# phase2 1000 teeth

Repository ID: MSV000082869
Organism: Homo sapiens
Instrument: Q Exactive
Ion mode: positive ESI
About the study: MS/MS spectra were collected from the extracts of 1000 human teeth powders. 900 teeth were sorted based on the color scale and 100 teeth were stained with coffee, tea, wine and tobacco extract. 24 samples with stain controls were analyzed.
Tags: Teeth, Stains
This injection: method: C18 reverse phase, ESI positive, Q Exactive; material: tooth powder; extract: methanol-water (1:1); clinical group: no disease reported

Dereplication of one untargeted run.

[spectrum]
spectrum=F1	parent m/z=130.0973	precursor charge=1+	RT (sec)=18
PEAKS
m=130.0968;h=60 [C5H12N3O+ precursor]
m=113.0709;h=3
m=112.0867;h=100 [C5H10N3+ (H2O lost)]
m=98.0712;h=9 [C4H8N3+ (CH4O lost)]
m=88.0756;h=4
m=85.0840;h=2
m=85.0761;h=1
m=84.0808;h=11
m=84.0444;h=5 [C4H6NO+ (CH6N2 lost)]
Composition C5H12N3O+; not identified further.
Ranked candidates for C5H11N3O [M+H]+: 4-guanidinobutanal, N=C(N)NCCCC=O 0.25; 2-hydroxypyrrolidine-1-carboximidamide, N=C(N)N1CCCC1O 0.09; CN1C(N)=NCCC1O (in silico) 0.04; 2-(4,5-dihydro-1H-imidazol-2-ylamino)ethanol, OCCNC1=NCCN1 0.04; 2-(2-amino-4,5-dihydroimidazol-1-yl)ethanol, NC1=NCCN1CCO 0.04; not listed 0.54

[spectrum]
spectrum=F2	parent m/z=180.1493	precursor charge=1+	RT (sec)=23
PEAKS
m=180.1491;h=100 [C10H18N3+ precursor]
m=163.1227;h=34 [C10H15N2+ (NH3 lost)]
m=163.0861;h=25
m=162.1027;h=3
m=162.0910;h=4
m=152.1178;h=3 [C8H14N3+ (C2H4 lost)]
m=151.0863;h=6
m=149.0706;h=7
m=135.0914;h=13 [C8H11N2+ (C2H7N lost)]
m=123.0914;h=5 [C7H11N2+ (C3H7N lost)]
m=121.0758;h=11 [C7H9N2+ (C3H9N lost)]
m=111.0915;h=8 [C6H11N2+ (C4H7N lost)]
m=109.0759;h=6 [C6H9N2+ (C4H9N lost)]
m=95.0603;h=3 [C5H7N2+ (C5H11N lost)]
Composition C10H18N3+; not identified further.

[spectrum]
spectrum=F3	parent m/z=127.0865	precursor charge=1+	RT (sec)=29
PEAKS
m=127.0865;h=100 [C6H11N2O+ precursor]
m=110.0962;h=11
m=110.0599;h=70 [C6H8NO+ (NH3 lost)]
m=109.0759;h=9 [C6H9N2+ (H2O lost)]
m=100.0756;h=10 [C5H10NO+ (HCN lost)]
m=99.0916;h=56 [C5H11N2+ (CO lost)]
m=99.0551;h=8 [C4H7N2O+ (C2H4 lost)]
m=96.0807;h=11
m=96.0443;h=6 [C5H6NO+ (CH5N lost)]
m=86.0600;h=7 [C4H8NO+ (C2H3N lost)]
m=85.0760;h=34 [C4H9N2+ (C2H2O lost)]
m=84.0808;h=9 [C5H10N+ (HNCO lost)]
m=84.0682;h=8
m=82.0652;h=70 [C5H8N+ (CH3NO lost)]
Composition C6H11N2O+; not identified further.
